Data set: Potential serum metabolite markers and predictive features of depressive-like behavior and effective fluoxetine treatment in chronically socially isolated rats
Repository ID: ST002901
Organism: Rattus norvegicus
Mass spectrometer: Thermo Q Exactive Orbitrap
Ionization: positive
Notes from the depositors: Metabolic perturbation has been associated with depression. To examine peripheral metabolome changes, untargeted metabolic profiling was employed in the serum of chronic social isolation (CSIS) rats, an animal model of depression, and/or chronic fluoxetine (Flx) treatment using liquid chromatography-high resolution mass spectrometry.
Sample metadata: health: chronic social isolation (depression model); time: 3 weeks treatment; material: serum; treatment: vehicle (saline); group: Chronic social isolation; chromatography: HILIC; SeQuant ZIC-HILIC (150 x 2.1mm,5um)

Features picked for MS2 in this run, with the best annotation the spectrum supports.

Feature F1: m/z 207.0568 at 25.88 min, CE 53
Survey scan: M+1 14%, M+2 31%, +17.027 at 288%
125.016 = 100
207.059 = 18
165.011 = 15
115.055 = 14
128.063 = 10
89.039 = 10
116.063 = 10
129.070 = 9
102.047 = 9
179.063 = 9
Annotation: The ion is C12H12ClO+.
Peak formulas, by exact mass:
m/z 207.059 precursor
m/z 179.063 C11H12Cl+ (loss of CO)
m/z 165.011 C9H6ClO+ (loss of C3H6)
m/z 129.070 C10H9+ (loss of C2H3ClO)
m/z 128.063 C10H8+•
m/z 125.016 C7H6Cl+ (loss of C5H6O)
m/z 115.055 C9H7+ (loss of C3H5ClO)
m/z 89.039 C7H5+

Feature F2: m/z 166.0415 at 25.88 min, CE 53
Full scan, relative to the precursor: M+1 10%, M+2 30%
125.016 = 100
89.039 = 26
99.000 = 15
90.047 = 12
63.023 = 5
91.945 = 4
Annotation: The ion is C9H9ClN+.
Peak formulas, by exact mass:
m/z 125.016 C7H6Cl+ (loss of C2H3N)
m/z 99.000 C5H4Cl+ (loss of C4H5N)
m/z 90.047 C7H6+•
m/z 89.039 C7H5+ (loss of C2H4ClN)
m/z 63.023 C5H3+

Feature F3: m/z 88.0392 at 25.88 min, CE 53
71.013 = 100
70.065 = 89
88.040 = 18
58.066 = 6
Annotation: The ion is C3H6NO2+.
Peak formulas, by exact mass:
m/z 88.040 precursor
m/z 71.013 C3H3O2+ (loss of NH3)

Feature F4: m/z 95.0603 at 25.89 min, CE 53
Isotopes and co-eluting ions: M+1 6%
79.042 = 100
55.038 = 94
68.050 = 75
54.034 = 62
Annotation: The ion is C5H7N2+.
Peak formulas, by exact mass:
m/z 79.042 C5H5N+•
m/z 68.050 C4H6N+ (loss of HCN)
m/z 54.034 C3H4N+ (loss of C2H3N)

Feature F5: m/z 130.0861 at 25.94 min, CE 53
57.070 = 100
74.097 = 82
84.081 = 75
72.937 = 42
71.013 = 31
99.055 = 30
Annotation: Likely formula C6H11NO2 ([M+H]+, ion C6H12NO2+).
Peak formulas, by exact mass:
m/z 84.081 C5H10N+ (loss of CH2O2)
m/z 74.097 C4H12N+ (loss of C2O2)
m/z 71.013 C3H3O2+ (loss of C3H9N)
m/z 57.070 C4H9+ (loss of C2H3NO2)
Structure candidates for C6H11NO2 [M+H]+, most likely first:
Pipecolic acid, O=C(O)C1CCCCN1, p=0.21
2-imino-4-methylpentanoic acid, CC(C)CC(=N)C(=O)O, p=0.03
not listed, p=0.76

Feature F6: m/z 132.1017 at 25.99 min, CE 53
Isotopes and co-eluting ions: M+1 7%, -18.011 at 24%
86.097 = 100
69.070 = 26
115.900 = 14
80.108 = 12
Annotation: Likely formula C6H13NO2 ([M+H]+, ion C6H14NO2+). Class: Carboxylic acids and derivatives.
Peak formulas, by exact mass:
m/z 86.097 C5H12N+ (loss of CH2O2)
m/z 69.070 C5H9+ (loss of CH5NO2)
Structure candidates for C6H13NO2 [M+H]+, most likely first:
Leucine, CC(C)CC(N)C(=O)O, p=0.34
Isoleucine, CCC(C)C(N)C(=O)O, p=0.08
Norleucine, CCCCC(N)C(=O)O, p=0.08
not listed, p=0.50

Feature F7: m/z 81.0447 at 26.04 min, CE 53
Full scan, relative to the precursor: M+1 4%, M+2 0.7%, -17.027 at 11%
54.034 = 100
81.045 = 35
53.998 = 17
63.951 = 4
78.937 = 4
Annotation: The ion is C4H5N2+.
Peak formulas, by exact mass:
m/z 81.045 precursor
m/z 54.034 C3H4N+ (loss of HCN)
Structure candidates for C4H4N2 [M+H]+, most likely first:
Pyrimidine, c1cncnc1, p=0.16
Pyrazine, c1cnccn1, p=0.08
not listed, p=0.76

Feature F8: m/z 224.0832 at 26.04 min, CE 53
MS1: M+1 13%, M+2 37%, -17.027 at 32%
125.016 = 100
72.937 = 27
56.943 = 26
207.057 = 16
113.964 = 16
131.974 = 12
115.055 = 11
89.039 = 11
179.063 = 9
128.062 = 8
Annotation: The ion is C12H15ClNO+. Class: Benzene and substituted derivatives.
Peak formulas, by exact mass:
m/z 207.057 C12H12ClO+ (loss of NH3)
m/z 179.063 C11H12Cl+ (loss of CH3NO)
m/z 125.016 C7H6Cl+ (loss of C5H9NO)
m/z 115.055 C9H7+
m/z 89.039 C7H5+
